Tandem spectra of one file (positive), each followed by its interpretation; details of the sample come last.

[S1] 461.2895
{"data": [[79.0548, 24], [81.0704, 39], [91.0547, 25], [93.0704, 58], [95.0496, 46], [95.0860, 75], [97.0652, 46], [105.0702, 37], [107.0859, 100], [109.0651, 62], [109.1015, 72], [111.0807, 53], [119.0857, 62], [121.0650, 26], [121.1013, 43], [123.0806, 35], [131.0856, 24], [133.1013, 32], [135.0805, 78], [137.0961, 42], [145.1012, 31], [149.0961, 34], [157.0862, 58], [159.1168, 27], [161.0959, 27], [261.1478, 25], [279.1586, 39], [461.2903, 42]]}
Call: Composition C27H41O6+; not identified further. Retention time: 10.0 min.
Assigned peaks: 79.0548 C6H7+ | 81.0704 C6H9+ | 91.0547 C7H7+ | 93.0704 C7H9+ | 95.0496 C6H7O+ | 95.0860 C7H11+ | 97.0652 C6H9O+ | 105.0702 C8H9+ | 107.0859 C8H11+ | 109.0651 C7H9O+ | 109.1015 C8H13+ | 111.0807 C7H11O+ | 119.0857 C9H11+ | 121.0650 C8H9O+ | 121.1013 C9H13+ | 123.0806 C8H11O+ | 131.0856 C10H11+ | 133.1013 C10H13+ | 135.0805 C9H11O+ | 137.0961 C9H13O+ | 145.1012 C11H13+ | 149.0961 C10H13O+ | 157.0862 C8H13O3+ | 159.1168 C12H15+ | 161.0959 C11H13O+ | 461.2903 precursor

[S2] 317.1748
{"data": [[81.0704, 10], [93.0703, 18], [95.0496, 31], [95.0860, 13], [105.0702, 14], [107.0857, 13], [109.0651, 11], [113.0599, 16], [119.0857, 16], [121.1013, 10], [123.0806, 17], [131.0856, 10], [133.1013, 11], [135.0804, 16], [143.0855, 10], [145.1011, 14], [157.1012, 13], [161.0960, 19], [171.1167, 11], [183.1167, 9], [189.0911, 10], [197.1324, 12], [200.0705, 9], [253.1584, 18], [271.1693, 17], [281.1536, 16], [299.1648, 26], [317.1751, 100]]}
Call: Composition C19H25O4+; not identified further. Retention time: 10.1 min.
Assigned peaks: 81.0704 C6H9+ | 93.0703 C7H9+ | 95.0496 C6H7O+ | 95.0860 C7H11+ | 105.0702 C8H9+ | 107.0857 C8H11+ | 109.0651 C7H9O+ | 113.0599 C6H9O2+ | 119.0857 C9H11+ | 121.1013 C9H13+ | 123.0806 C8H11O+ | 131.0856 C10H11+ | 133.1013 C10H13+ | 135.0804 C9H11O+ | 143.0855 C11H11+ | 145.1011 C11H13+ | 157.1012 C12H13+ | 161.0960 C11H13O+ | 171.1167 C13H15+ | 183.1167 C14H15+ | 189.0911 C12H13O2+ | 197.1324 C15H17+ | 253.1584 C18H21O+ loss of CH2O2 + H2O | 271.1693 C18H23O2+ loss of CH2O2 | 281.1536 C19H21O2+ loss of 2 H2O | 299.1648 C19H23O3+ loss of H2O | 317.1751 precursor

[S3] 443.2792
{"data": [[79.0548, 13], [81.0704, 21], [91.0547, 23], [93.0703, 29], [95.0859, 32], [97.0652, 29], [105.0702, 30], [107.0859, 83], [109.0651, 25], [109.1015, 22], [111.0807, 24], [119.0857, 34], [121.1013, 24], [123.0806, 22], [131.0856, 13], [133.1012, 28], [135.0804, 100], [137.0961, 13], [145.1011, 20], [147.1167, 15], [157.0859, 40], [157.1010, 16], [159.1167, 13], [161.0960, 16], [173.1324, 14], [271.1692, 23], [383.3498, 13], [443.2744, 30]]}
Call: Composition C27H39O5+; not identified further. Retention time: 10.0 min.
Assigned peaks: 79.0548 C6H7+ | 81.0704 C6H9+ | 91.0547 C7H7+ | 93.0703 C7H9+ | 95.0859 C7H11+ | 97.0652 C6H9O+ | 105.0702 C8H9+ | 107.0859 C8H11+ | 109.0651 C7H9O+ | 109.1015 C8H13+ | 111.0807 C7H11O+ | 119.0857 C9H11+ | 121.1013 C9H13+ | 123.0806 C8H11O+ | 131.0856 C10H11+ | 133.1012 C10H13+ | 135.0804 C9H11O+ | 137.0961 C9H13O+ | 145.1011 C11H13+ | 147.1167 C11H15+ | 157.0859 C8H13O3+ | 157.1010 C12H13+ | 159.1167 C12H15+ | 161.0960 C11H13O+ | 173.1324 C13H17+ | 271.1692 C18H23O2+

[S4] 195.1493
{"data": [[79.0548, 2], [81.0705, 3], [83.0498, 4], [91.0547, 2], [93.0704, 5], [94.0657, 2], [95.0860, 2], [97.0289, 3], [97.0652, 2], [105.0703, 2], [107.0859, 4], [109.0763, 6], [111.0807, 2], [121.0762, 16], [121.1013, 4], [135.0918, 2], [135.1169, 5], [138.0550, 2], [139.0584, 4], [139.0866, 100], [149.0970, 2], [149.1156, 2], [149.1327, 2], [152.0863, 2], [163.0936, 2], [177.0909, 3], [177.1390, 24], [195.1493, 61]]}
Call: Composition C11H19N2O+; not identified further. Retention time: 10.0 min.
Assigned peaks: 93.0704 C7H9+ | 109.0763 C6H9N2+ loss of C5H10O | 121.0762 C7H9N2+ loss of C4H10O | 121.1013 C9H13+ loss of C2H6N2O | 135.1169 C10H15+ loss of CH4N2O | 139.0866 C7H11N2O+ loss of C4H8 | 177.1390 C11H17N2+ loss of H2O | 195.1493 precursor

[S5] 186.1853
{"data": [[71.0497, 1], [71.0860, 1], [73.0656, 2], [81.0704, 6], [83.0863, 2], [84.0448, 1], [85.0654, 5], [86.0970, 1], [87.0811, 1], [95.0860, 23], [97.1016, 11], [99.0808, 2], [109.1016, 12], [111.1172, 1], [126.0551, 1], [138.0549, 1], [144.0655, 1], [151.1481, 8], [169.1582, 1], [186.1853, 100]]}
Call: Composition C11H24NO+; not identified further. Retention time: 10.0 min.
Assigned peaks: 71.0497 C4H7O+ | 73.0656 C4H9O+ | 81.0704 C6H9+ | 83.0863 C6H11+ | 85.0654 C5H9O+ | 86.0970 C5H12N+ | 95.0860 C7H11+ loss of C4H13NO | 97.1016 C7H13+ loss of C4H11NO | 99.0808 C6H11O+ loss of C5H13N | 109.1016 C8H13+ loss of C3H11NO | 151.1481 C11H19+ loss of H2O + NH3 | 169.1582 C11H21O+ loss of NH3 | 186.1853 precursor

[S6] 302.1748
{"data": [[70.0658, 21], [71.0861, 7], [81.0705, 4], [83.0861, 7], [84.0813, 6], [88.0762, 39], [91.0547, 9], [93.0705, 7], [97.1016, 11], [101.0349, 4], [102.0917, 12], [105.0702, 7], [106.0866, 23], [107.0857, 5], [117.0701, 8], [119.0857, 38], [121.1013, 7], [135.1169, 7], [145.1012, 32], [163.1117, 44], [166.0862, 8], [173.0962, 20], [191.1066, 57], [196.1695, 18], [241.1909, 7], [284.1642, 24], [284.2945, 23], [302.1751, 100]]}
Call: Composition C18H24NO3+; not identified further. Retention time: 10.0 min.
Assigned peaks: 71.0861 C5H11+ | 81.0705 C6H9+ | 83.0861 C6H11+ | 91.0547 C7H7+ | 93.0705 C7H9+ | 97.1016 C7H13+ | 105.0702 C8H9+ | 107.0857 C8H11+ | 117.0701 C9H9+ | 119.0857 C9H11+ | 121.1013 C9H13+ | 135.1169 C10H15+ | 145.1012 C11H13+ | 163.1117 C11H15O+ | 166.0862 C9H12NO2+ | 173.0962 C12H13O+ | 191.1066 C12H15O2+ | 284.1642 C18H22NO2+ loss of H2O | 302.1751 precursor

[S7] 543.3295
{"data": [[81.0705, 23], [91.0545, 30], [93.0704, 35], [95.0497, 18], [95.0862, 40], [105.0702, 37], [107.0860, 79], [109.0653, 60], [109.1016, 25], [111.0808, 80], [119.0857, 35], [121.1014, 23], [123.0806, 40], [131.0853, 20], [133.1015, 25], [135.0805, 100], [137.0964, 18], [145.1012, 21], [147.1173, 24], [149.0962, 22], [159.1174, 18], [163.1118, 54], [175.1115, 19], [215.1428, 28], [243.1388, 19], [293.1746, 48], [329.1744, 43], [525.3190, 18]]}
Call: Composition C32H47O7+; not identified further. Retention time: 10.1 min.
Assigned peaks: 81.0705 C6H9+ | 91.0545 C7H7+ | 93.0704 C7H9+ | 95.0497 C6H7O+ | 95.0862 C7H11+ | 105.0702 C8H9+ | 107.0860 C8H11+ | 109.0653 C7H9O+ | 109.1016 C8H13+ | 111.0808 C7H11O+ | 119.0857 C9H11+ | 121.1014 C9H13+ | 123.0806 C8H11O+ | 131.0853 C10H11+ | 133.1015 C10H13+ | 135.0805 C9H11O+ | 137.0964 C9H13O+ | 145.1012 C11H13+ | 147.1173 C11H15+ | 149.0962 C10H13O+ | 159.1174 C12H15+ | 163.1118 C11H15O+ | 175.1115 C12H15O+ | 215.1428 C15H19O+ | 243.1388 C16H19O2+ | 293.1746 C17H25O4+ | 329.1744 C20H25O4+

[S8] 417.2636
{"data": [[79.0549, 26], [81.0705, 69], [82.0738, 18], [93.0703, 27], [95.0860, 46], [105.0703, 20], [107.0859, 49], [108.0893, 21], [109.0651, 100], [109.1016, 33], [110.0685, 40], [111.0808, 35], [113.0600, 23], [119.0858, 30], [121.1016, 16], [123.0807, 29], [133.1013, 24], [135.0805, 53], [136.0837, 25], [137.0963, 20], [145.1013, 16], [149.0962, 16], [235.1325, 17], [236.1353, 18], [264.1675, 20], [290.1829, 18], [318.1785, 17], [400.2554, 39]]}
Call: Composition C25H37O5+; not identified further. Retention time: 10.1 min.
Assigned peaks: 79.0549 C6H7+ | 81.0705 C6H9+ | 93.0703 C7H9+ | 95.0860 C7H11+ | 105.0703 C8H9+ | 107.0859 C8H11+ | 109.0651 C7H9O+ | 109.1016 C8H13+ | 111.0808 C7H11O+ | 113.0600 C6H9O2+ | 119.0858 C9H11+ | 121.1016 C9H13+ | 123.0807 C8H11O+ | 133.1013 C10H13+ | 135.0805 C9H11O+ | 137.0963 C9H13O+ | 145.1013 C11H13+ | 149.0962 C10H13O+ | 235.1325 C14H19O3+

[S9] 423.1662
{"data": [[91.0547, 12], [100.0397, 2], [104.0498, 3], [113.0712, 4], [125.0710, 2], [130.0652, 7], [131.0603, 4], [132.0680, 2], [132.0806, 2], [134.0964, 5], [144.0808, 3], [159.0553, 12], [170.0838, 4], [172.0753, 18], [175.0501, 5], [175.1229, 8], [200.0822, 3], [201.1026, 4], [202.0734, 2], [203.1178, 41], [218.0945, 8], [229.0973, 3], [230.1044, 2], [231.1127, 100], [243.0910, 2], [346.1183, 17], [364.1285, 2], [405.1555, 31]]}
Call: C22H23N4O5+; most likely C22H22N4O5 as [M+H]+. No structure assigned. Retention time: 10.0 min.
Ranked candidates for C22H22N4O5 [M+H]+: 0.14 Thaxtomin B, CN1C(=O)C(O)(Cc2ccccc2)N(C)C(=O)C1Cc1c[nH]c2cccc([N+](=O)[O-])c12 | 0.86 none of these
Assigned peaks: 91.0547 C7H7+ | 130.0652 C9H8N+ | 131.0603 C8H7N2+ | 134.0964 C9H12N+ | 159.0553 C9H7N2O+ | 172.0753 C11H10NO+ | 175.0501 C9H7N2O2+ | 175.1229 C11H15N2+ | 203.1178 C12H15N2O+ | 231.1127 C13H15N2O2+ | 346.1183 C20H16N3O3+ loss of C2H7NO2 | 405.1555 C22H21N4O4+ loss of H2O

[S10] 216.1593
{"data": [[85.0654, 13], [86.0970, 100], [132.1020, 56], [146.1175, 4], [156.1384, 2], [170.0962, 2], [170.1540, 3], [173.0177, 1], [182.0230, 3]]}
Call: C11H22NO3+; most likely C11H21NO3 as [M+H]+. No structure assigned. Retention time: 10.0 min.
Ranked candidates for C11H21NO3 [M+H]+: 0.05 4-methyl-2-(3-methylbutanoylamino)pentanoic acid, CC(C)CC(=O)NC(CC(C)C)C(=O)O (in silico) | 0.05 4-methyl-2-(2-methylbutanoylamino)pentanoic acid, CCC(C)C(=O)NC(CC(C)C)C(=O)O | 0.90 none of these
Assigned peaks: 85.0654 C5H9O+ | 86.0970 C5H12N+ | 132.1020 C6H14NO2+ loss of C5H8O | 146.1175 C7H16NO2+ loss of C4H6O

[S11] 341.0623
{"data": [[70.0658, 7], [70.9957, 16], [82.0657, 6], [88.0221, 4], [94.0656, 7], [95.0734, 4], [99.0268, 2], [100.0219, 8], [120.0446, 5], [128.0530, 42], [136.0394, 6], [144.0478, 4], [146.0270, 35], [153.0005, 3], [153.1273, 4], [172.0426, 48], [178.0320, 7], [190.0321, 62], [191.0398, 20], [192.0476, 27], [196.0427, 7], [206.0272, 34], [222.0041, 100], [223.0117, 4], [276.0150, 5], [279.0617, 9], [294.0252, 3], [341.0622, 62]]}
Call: C14H17N2O4S2+; most likely C14H16N2O4S2 as [M+H]+. No structure assigned. Retention time: 10.0 min.
Assigned peaks: 70.0658 C4H8N+ | 70.9957 C3H3S+ | 82.0657 C5H8N+ | 94.0656 C6H8N+ | 100.0219 C4H6NS+ | 120.0446 C7H6NO+ | 128.0530 C6H10NS+ | 136.0394 C7H6NO2+ | 144.0478 C6H10NOS+ | 146.0270 C5H8NO2S+ | 172.0426 C7H10NO2S+ | 178.0320 C9H8NOS+ | 190.0321 C10H8NOS+ | 191.0398 C10H9NOS+• | 192.0476 C10H10NOS+ | 196.0427 C9H10NO2S+ | 206.0272 C10H8NO2S+ | 222.0041 C10H8NOS2+ | 276.0150 C13H10NO2S2+ loss of CH7NO2 | 279.0617 C13H15N2OS2+ loss of CH2O3 | 341.0622 precursor

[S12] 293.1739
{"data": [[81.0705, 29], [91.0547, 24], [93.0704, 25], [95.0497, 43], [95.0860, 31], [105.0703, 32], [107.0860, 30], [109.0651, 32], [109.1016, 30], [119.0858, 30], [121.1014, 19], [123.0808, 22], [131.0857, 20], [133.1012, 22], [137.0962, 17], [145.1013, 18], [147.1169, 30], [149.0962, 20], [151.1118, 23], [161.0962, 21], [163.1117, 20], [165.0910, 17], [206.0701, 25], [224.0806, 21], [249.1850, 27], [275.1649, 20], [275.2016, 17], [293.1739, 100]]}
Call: Composition C17H25O4+; not identified further. Retention time: 10.2 min.
Assigned peaks: 81.0705 C6H9+ | 91.0547 C7H7+ | 93.0704 C7H9+ | 95.0497 C6H7O+ | 95.0860 C7H11+ | 105.0703 C8H9+ | 107.0860 C8H11+ | 109.0651 C7H9O+ | 109.1016 C8H13+ | 119.0858 C9H11+ | 121.1014 C9H13+ | 123.0808 C8H11O+ | 131.0857 C10H11+ | 133.1012 C10H13+ | 137.0962 C9H13O+ | 145.1013 C11H13+ | 147.1169 C11H15+ | 149.0962 C10H13O+ | 151.1118 C10H15O+ | 161.0962 C11H13O+ | 163.1117 C11H15O+ | 165.0910 C10H13O2+ | 249.1850 C16H25O2+ loss of CO2 | 275.1649 C17H23O3+ loss of H2O | 293.1739 precursor

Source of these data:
Sample origin: Streptomyces scabies
Mass spectrometer: Q Exactive
Study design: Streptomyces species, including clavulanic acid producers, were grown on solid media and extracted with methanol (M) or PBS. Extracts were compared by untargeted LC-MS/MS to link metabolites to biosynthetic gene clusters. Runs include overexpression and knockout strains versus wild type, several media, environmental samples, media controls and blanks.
Sample: extract: methanol; genotype: wild type; medium: YMS
Study: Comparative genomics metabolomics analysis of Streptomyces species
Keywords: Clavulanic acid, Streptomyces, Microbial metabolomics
